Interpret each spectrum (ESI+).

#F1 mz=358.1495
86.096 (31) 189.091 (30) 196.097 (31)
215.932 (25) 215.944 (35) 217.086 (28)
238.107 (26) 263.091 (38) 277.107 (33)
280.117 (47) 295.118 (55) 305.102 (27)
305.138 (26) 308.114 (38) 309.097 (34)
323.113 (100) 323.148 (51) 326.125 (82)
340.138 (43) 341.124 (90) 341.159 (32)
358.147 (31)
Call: Ion formula C16H24NO8+; adduct and structure open. tR 12.0 min.
Peak formulas, by exact mass: 358.147 precursor | 341.124 C16H21O8+ | 340.138 C16H22NO7+ | 326.125 C15H20NO7+ | 323.113 C16H19O7+ | 309.097 C15H17O7+ | 308.114 C15H18NO6+ | 305.102 C16H17O6+ | 295.118 C15H19O6+ | 277.107 C15H17O5+ | 263.091 C14H15O5+ | 238.107 C12H16NO4+ | 217.086 C13H13O3+ | 196.097 C10H14NO3+ | 189.091 C12H13O2+

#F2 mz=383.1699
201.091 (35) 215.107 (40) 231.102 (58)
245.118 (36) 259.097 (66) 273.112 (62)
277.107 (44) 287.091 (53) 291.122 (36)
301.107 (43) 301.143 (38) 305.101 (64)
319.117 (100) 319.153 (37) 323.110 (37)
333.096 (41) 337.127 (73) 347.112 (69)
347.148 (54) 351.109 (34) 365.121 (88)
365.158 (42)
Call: Likely formula C19H26O8 ([M+H]+, ion C19H27O8+). tR 12.0 min.
Peak formulas, by exact mass: 319.117 C17H19O6+ | 301.143 C18H21O4+ | 301.107 C17H17O5+ | 287.091 C16H15O5+ | 277.107 C15H17O5+ | 273.112 C16H17O4+ | 245.118 C15H17O3+ | 231.102 C14H15O3+ | 215.107 C14H15O2+ | 201.091 C13H13O2+

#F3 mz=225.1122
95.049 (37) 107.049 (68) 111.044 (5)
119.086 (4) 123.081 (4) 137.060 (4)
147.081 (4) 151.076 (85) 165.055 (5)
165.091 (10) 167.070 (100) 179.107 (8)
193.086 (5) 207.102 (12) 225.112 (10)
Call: Ion formula C12H17O4+; adduct and structure open. tR 12.0 min.
Peak formulas, by exact mass: 225.112 precursor | 207.102 C12H15O3+ | 193.086 C11H13O3+ | 179.107 C11H15O2+ | 167.070 C9H11O3+ | 165.091 C10H13O2+ | 165.055 C9H9O3+ | 151.076 C9H11O2+ | 147.081 C10H11O+ | 137.060 C8H9O2+ | 123.081 C8H11O+ | 119.086 C9H11+ | 111.044 C6H7O2+ | 107.049 C7H7O+ | 95.049 C6H7O+

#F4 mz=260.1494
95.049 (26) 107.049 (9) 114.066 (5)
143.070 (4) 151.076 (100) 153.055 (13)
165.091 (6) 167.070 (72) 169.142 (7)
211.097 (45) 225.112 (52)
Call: Likely formula C12H18O5 ([M+NH4]+, ion C12H22NO5+). tR 12.0 min.
Peak formulas, by exact mass: 225.112 C12H17O4+ | 211.097 C11H15O4+ | 167.070 C9H11O3+ | 165.091 C10H13O2+ | 151.076 C9H11O2+ | 143.070 C7H11O3+ | 107.049 C7H7O+ | 95.049 C6H7O+

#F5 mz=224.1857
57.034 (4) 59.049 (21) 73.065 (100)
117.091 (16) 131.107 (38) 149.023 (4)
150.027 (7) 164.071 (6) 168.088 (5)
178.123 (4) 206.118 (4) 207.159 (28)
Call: Likely formula C10H22O4 ([M+NH4]+, ion C10H26NO4+). Class: Organooxygen compounds. tR 12.0 min.
Peak formulas, by exact mass: 207.159 C10H23O4+ | 131.107 C7H15O2+ | 117.091 C6H13O2+ | 73.065 C4H9O+ | 59.049 C3H7O+ | 57.034 C3H5O+

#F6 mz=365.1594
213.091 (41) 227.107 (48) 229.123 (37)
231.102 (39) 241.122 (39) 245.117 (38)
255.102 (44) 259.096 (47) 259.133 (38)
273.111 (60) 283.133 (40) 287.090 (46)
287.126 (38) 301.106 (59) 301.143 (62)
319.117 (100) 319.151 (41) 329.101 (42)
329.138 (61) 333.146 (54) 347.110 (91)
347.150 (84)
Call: Likely formula C19H24O7 ([M+H]+, ion C19H25O7+). tR 12.0 min.
Peak formulas, by exact mass: 347.150 C19H23O6+ | 329.138 C19H21O5+ | 319.117 C17H19O6+ | 301.143 C18H21O4+ | 283.133 C18H19O3+ | 259.133 C16H19O3+ | 259.096 C15H15O4+ | 255.102 C16H15O3+ | 245.117 C15H17O3+ | 241.122 C16H17O2+ | 231.102 C14H15O3+ | 229.123 C15H17O2+ | 227.107 C15H15O2+ | 213.091 C14H13O2+

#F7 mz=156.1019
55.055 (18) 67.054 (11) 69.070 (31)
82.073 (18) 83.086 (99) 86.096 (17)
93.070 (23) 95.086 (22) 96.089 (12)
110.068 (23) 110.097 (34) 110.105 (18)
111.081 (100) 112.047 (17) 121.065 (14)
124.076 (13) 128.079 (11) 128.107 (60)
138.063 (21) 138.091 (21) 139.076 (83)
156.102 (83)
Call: Ion formula C8H14NO2+; adduct and structure open. tR 12.0 min.
Peak formulas, by exact mass: 156.102 precursor | 139.076 C8H11O2+ | 138.091 C8H12NO+ | 128.107 C7H14NO+ | 124.076 C7H10NO+ | 121.065 C8H9O+ | 111.081 C7H11O+ | 110.097 C7H12N+ | 95.086 C7H11+ | 93.070 C7H9+ | 86.096 C5H12N+ | 83.086 C6H11+ | 69.070 C5H9+ | 67.054 C5H7+ | 55.055 C4H7+

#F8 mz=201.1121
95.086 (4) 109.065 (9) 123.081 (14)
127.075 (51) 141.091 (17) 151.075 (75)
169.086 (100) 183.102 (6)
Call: Ion formula C10H17O4+; adduct and structure open. tR 12.0 min.
Peak formulas, by exact mass: 183.102 C10H15O3+ | 169.086 C9H13O3+ | 151.075 C9H11O2+ | 141.091 C8H13O2+ | 127.075 C7H11O2+ | 123.081 C8H11O+ | 109.065 C7H9O+ | 95.086 C7H11+

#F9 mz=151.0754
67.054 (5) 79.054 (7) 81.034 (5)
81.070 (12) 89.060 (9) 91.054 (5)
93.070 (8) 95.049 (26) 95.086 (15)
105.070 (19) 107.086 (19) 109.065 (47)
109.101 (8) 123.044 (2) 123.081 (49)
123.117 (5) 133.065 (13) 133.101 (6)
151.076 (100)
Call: Ion formula C9H11O2+; adduct and structure open. Possibly an in-source product of F8. tR 12.1 min.
Peak formulas, by exact mass: 151.076 precursor | 133.065 C9H9O+ | 123.081 C8H11O+ | 123.044 C7H7O2+ | 109.065 C7H9O+ | 107.086 C8H11+ | 105.070 C8H9+ | 95.086 C7H11+ | 95.049 C6H7O+ | 93.070 C7H9+ | 91.054 C7H7+ | 81.070 C6H9+ | 81.034 C5H5O+ | 79.054 C6H7+ | 67.054 C5H7+

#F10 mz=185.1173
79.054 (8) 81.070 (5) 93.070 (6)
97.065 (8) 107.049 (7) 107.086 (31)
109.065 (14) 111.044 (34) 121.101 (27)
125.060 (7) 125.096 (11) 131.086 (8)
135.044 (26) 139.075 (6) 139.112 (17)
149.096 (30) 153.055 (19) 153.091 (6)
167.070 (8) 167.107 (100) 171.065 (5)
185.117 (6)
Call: Likely formula C10H16O3 ([M+H]+, ion C10H17O3+). tR 12.1 min.
Peak formulas, by exact mass: 185.117 precursor | 167.107 C10H15O2+ | 153.091 C9H13O2+ | 149.096 C10H13O+ | 139.112 C9H15O+ | 139.075 C8H11O2+ | 131.086 C10H11+ | 125.096 C8H13O+ | 125.060 C7H9O2+ | 121.101 C9H13+ | 111.044 C6H7O2+ | 109.065 C7H9O+ | 107.086 C8H11+ | 107.049 C7H7O+ | 97.065 C6H9O+ | 93.070 C7H9+ | 81.070 C6H9+ | 79.054 C6H7+

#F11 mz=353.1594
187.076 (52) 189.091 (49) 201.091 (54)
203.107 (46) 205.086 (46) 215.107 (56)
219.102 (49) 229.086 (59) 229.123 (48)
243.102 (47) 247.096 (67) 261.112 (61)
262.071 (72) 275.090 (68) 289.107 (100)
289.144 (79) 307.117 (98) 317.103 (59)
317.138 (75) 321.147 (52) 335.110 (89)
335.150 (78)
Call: Likely formula C18H24O7 ([M+H]+, ion C18H25O7+). tR 12.1 min.
Peak formulas, by exact mass: 335.150 C18H23O6+ | 317.138 C18H21O5+ | 307.117 C16H19O6+ | 289.144 C17H21O4+ | 289.107 C16H17O5+ | 261.112 C15H17O4+ | 247.096 C14H15O4+ | 243.102 C15H15O3+ | 229.123 C15H17O2+ | 219.102 C13H15O3+ | 215.107 C14H15O2+ | 205.086 C12H13O3+ | 203.107 C13H15O2+ | 201.091 C13H13O2+ | 189.091 C12H13O2+ | 187.076 C12H11O2+

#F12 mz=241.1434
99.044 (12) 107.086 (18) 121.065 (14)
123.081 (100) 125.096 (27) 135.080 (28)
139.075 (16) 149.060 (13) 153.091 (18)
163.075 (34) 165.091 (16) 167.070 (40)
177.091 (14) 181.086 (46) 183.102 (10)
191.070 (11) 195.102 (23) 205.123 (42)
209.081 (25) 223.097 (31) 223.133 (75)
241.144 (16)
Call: Likely formula C13H20O4 ([M+H]+, ion C13H21O4+). tR 12.2 min.
Peak formulas, by exact mass: 241.144 precursor | 223.133 C13H19O3+ | 205.123 C13H17O2+ | 195.102 C11H15O3+ | 183.102 C10H15O3+ | 181.086 C10H13O3+ | 177.091 C11H13O2+ | 167.070 C9H11O3+ | 165.091 C10H13O2+ | 163.075 C10H11O2+ | 153.091 C9H13O2+ | 139.075 C8H11O2+ | 135.080 C9H11O+ | 125.096 C8H13O+ | 123.081 C8H11O+ | 121.065 C8H9O+ | 107.086 C8H11+ | 99.044 C5H7O2+

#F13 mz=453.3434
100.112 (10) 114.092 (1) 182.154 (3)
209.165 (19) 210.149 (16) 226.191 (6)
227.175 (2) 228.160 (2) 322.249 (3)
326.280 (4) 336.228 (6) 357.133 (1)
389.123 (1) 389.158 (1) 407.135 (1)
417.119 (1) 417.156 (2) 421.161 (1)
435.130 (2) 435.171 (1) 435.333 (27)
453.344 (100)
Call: Ion formula C24H45N4O4+; adduct and structure open. Class: Lactams. tR 12.2 min.
Peak formulas, by exact mass: 453.344 precursor | 435.333 C24H43N4O3+ | 336.228 C18H30N3O3+ | 326.280 C18H36N3O2+ | 322.249 C18H32N3O2+ | 228.160 C12H22NO3+ | 227.175 C12H23N2O2+ | 226.191 C12H24N3O+ | 210.149 C12H20NO2+ | 209.165 C12H21N2O+ | 182.154 C11H20NO+ | 114.092 C6H12NO+ | 100.112 C6H14N+

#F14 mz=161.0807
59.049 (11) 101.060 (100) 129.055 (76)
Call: Likely formula C7H12O4 ([M+H]+, ion C7H13O4+). tR 12.2 min.
Peak formulas, by exact mass: 129.055 C6H9O3+ | 101.060 C5H9O2+ | 59.049 C3H7O+
Structure candidates for C7H12O4 [M+H]+, most likely first: Dimethyl glutarate, COC(=O)CCCC(=O)OC (37%) | Methyl hexanedioate, COC(=O)CCCCC(=O)O (4%) | dimethyl 2-methylbutanedioate, COC(=O)CC(C)C(=O)OC (3%) | something else (56%)

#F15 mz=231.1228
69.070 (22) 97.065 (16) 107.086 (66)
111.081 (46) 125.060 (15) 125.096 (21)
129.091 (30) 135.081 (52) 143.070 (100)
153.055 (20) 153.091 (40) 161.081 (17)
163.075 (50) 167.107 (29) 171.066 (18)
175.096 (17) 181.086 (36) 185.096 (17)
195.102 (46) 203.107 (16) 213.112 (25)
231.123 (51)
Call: Ion formula C11H19O5+; adduct and structure open. tR 12.2 min.
Peak formulas, by exact mass: 231.123 precursor | 213.112 C11H17O4+ | 195.102 C11H15O3+ | 181.086 C10H13O3+ | 175.096 C8H15O4+ | 171.066 C8H11O4+ | 167.107 C10H15O2+ | 163.075 C10H11O2+ | 161.081 C7H13O4+ | 153.091 C9H13O2+ | 153.055 C8H9O3+ | 143.070 C7H11O3+ | 135.081 C9H11O+ | 129.091 C7H13O2+ | 125.096 C8H13O+ | 125.060 C7H9O2+ | 111.081 C7H11O+ | 107.086 C8H11+ | 97.065 C6H9O+ | 69.070 C5H9+

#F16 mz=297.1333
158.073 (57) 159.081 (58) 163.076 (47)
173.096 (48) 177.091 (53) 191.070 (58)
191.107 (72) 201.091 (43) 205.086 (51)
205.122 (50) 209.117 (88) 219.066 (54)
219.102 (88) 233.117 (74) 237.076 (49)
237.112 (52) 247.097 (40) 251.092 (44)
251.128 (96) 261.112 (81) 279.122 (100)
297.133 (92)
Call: Likely formula C15H20O6 ([M+H]+, ion C15H21O6+). tR 12.2 min.
Peak formulas, by exact mass: 297.133 precursor | 279.122 C15H19O5+ | 261.112 C15H17O4+ | 251.128 C14H19O4+ | 251.092 C13H15O5+ | 247.097 C14H15O4+ | 237.112 C13H17O4+ | 237.076 C12H13O5+ | 233.117 C14H17O3+ | 219.102 C13H15O3+ | 219.066 C12H11O4+ | 209.117 C12H17O3+ | 205.122 C13H17O2+ | 205.086 C12H13O3+ | 201.091 C13H13O2+ | 191.107 C12H15O2+ | 191.070 C11H11O3+ | 177.091 C11H13O2+ | 173.096 C12H13O+ | 163.076 C10H11O2+ | 159.081 C11H11O+ | 158.073 C11H10O+•

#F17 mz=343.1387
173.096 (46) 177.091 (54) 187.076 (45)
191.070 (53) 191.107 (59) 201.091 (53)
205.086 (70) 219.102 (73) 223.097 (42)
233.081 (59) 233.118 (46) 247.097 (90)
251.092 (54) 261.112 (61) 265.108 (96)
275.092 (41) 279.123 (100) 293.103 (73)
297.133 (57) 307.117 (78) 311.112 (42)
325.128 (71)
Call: Likely formula C16H22O8 ([M+H]+, ion C16H23O8+). tR 12.2 min.
Peak formulas, by exact mass: 325.128 C16H21O7+ | 311.112 C15H19O7+ | 307.117 C16H19O6+ | 297.133 C15H21O6+ | 293.103 C15H17O6+ | 279.123 C15H19O5+ | 275.092 C15H15O5+ | 265.108 C14H17O5+ | 261.112 C15H17O4+ | 251.092 C13H15O5+ | 247.097 C14H15O4+ | 233.118 C14H17O3+ | 233.081 C13H13O4+ | 223.097 C12H15O4+ | 219.102 C13H15O3+ | 205.086 C12H13O3+ | 201.091 C13H13O2+ | 191.107 C12H15O2+ | 191.070 C11H11O3+ | 187.076 C12H11O2+ | 177.091 C11H13O2+ | 173.096 C12H13O+

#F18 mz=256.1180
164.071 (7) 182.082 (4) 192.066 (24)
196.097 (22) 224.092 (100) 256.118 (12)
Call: Likely formula C12H17NO5 ([M+H]+, ion C12H18NO5+). tR 12.3 min.
Peak formulas, by exact mass: 256.118 precursor | 224.092 C11H14NO4+ | 196.097 C10H14NO3+ | 192.066 C10H10NO3+ | 182.082 C9H12NO3+ | 164.071 C9H10NO2+
Structure candidates for C12H17NO5 [M+H]+, most likely first: COC(=O)CCC1(C)C=C(CC(=O)OC)NC1=O (8%) | COC(=O)C=C1CNC(=O)C1(C)CCC(=O)OC (6%) | COC(=O)CCC1C(=O)NC2(C)OC(=O)CC12C (4%) | something else (82%)

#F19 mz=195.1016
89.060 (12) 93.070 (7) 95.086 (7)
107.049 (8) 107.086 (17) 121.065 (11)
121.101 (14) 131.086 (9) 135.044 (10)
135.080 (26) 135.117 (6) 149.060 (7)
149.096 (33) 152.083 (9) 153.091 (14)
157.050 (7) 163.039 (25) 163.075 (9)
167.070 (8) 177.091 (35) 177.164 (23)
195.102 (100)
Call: Ion formula C11H15O3+; adduct and structure open. tR 12.3 min.
Peak formulas, by exact mass: 195.102 precursor | 177.091 C11H13O2+ | 167.070 C9H11O3+ | 163.075 C10H11O2+ | 153.091 C9H13O2+ | 152.083 C9H12O2+• | 149.096 C10H13O+ | 149.060 C9H9O2+ | 135.080 C9H11O+ | 135.044 C8H7O2+ | 131.086 C10H11+ | 121.101 C9H13+ | 121.065 C8H9O+ | 107.086 C8H11+ | 107.049 C7H7O+ | 95.086 C7H11+ | 93.070 C7H9+

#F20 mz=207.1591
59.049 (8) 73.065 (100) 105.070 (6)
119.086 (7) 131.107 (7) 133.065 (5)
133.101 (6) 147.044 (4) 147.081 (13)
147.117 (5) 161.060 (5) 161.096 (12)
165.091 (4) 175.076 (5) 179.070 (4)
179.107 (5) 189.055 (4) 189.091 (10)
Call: Likely formula C10H22O4 ([M+H]+, ion C10H23O4+). Class: Organooxygen compounds. tR 12.3 min.
Peak formulas, by exact mass: 131.107 C7H15O2+ | 119.086 C9H11+ | 105.070 C8H9+ | 73.065 C4H9O+ | 59.049 C3H7O+
Structure candidates for C10H22O4 [M+H]+, most likely first: COCC(C)OCC(C)OCC(C)O (23%) | 2-[2-(2-methoxypropoxy)propoxy]propan-1-ol, COC(C)COC(C)COC(C)CO (3%) | something else (74%)

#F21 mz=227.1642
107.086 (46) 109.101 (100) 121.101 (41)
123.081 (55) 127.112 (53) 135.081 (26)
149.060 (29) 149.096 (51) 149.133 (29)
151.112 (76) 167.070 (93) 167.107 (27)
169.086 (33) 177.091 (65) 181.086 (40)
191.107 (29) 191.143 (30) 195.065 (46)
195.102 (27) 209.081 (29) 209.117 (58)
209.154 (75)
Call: Ion formula C13H23O3+; adduct and structure open. tR 12.4 min.
Peak formulas, by exact mass: 209.154 C13H21O2+ | 191.143 C13H19O+ | 169.086 C9H13O3+ | 167.107 C10H15O2+ | 151.112 C10H15O+ | 149.133 C11H17+ | 149.096 C10H13O+ | 127.112 C8H15O+ | 123.081 C8H11O+ | 121.101 C9H13+ | 109.101 C8H13+ | 107.086 C8H11+

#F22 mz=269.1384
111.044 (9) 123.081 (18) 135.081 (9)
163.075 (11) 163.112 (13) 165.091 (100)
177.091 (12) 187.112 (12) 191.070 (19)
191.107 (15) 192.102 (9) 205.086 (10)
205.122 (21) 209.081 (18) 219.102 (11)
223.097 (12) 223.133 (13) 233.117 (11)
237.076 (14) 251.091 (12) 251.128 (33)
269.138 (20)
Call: Ion formula C14H21O5+; adduct and structure open. tR 12.4 min.
Peak formulas, by exact mass: 269.138 precursor | 251.128 C14H19O4+ | 233.117 C14H17O3+ | 223.133 C13H19O3+ | 223.097 C12H15O4+ | 219.102 C13H15O3+ | 209.081 C11H13O4+ | 205.122 C13H17O2+ | 205.086 C12H13O3+ | 191.107 C12H15O2+ | 191.070 C11H11O3+ | 187.112 C13H15O+ | 177.091 C11H13O2+ | 165.091 C10H13O2+ | 163.112 C11H15O+ | 163.075 C10H11O2+ | 135.081 C9H11O+ | 123.081 C8H11O+ | 111.044 C6H7O2+

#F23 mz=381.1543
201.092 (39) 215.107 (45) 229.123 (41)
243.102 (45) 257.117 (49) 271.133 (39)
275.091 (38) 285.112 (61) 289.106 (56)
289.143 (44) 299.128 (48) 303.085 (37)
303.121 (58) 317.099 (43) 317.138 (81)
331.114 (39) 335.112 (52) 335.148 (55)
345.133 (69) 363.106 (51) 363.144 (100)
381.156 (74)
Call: Likely formula C19H24O8 ([M+H]+, ion C19H25O8+). tR 12.5 min.
Peak formulas, by exact mass: 381.156 precursor | 363.144 C19H23O7+ | 345.133 C19H21O6+ | 317.138 C18H21O5+ | 299.128 C18H19O4+ | 289.143 C17H21O4+ | 285.112 C17H17O4+ | 275.091 C15H15O5+ | 271.133 C17H19O3+ | 257.117 C16H17O3+ | 243.102 C15H15O3+ | 229.123 C15H17O2+ | 215.107 C14H15O2+ | 201.092 C13H13O2+

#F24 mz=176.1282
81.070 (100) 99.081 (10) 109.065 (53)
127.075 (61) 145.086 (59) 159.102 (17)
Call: Likely formula C8H14O3 ([M+NH4]+, ion C8H18NO3+). tR 12.5 min.
Peak formulas, by exact mass: 159.102 C8H15O3+ | 145.086 C7H13O3+ | 127.075 C7H11O2+ | 109.065 C7H9O+ | 99.081 C6H11O+ | 81.070 C6H9+

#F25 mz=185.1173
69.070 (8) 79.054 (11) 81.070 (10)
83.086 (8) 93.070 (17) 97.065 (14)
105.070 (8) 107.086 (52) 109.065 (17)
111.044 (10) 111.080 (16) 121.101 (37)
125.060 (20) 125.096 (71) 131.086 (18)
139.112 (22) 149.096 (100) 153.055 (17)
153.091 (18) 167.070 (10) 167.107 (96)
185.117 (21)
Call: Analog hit: Loliolide | CC1(C)CC(O)CC2(C)OC(=O)C=C12 | [M+H]+ | delta -12.0000 | -C. (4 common, 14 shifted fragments) Likely C10H16O3, observed as [M+H]+. The formula is firmer than the structure. tR 12.5 min.
Peak formulas, by exact mass: 185.117 precursor | 167.107 C10H15O2+ | 149.096 C10H13O+ | 139.112 C9H15O+ | 131.086 C10H11+ | 125.096 C8H13O+ | 125.060 C7H9O2+ | 121.101 C9H13+ | 111.080 C7H11O+ | 111.044 C6H7O2+ | 109.065 C7H9O+ | 107.086 C8H11+ | 105.070 C8H9+ | 97.065 C6H9O+ | 93.070 C7H9+ | 83.086 C6H11+ | 81.070 C6H9+ | 79.054 C6H7+ | 69.070 C5H9+

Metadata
Source given for the study: environmental samples
Preparation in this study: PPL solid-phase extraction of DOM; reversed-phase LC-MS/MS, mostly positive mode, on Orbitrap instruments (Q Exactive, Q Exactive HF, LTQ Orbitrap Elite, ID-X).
Method: laboratory 24
Extract: PPL solid-phase extraction
Material: algae extract 15% in marine DOM
Title: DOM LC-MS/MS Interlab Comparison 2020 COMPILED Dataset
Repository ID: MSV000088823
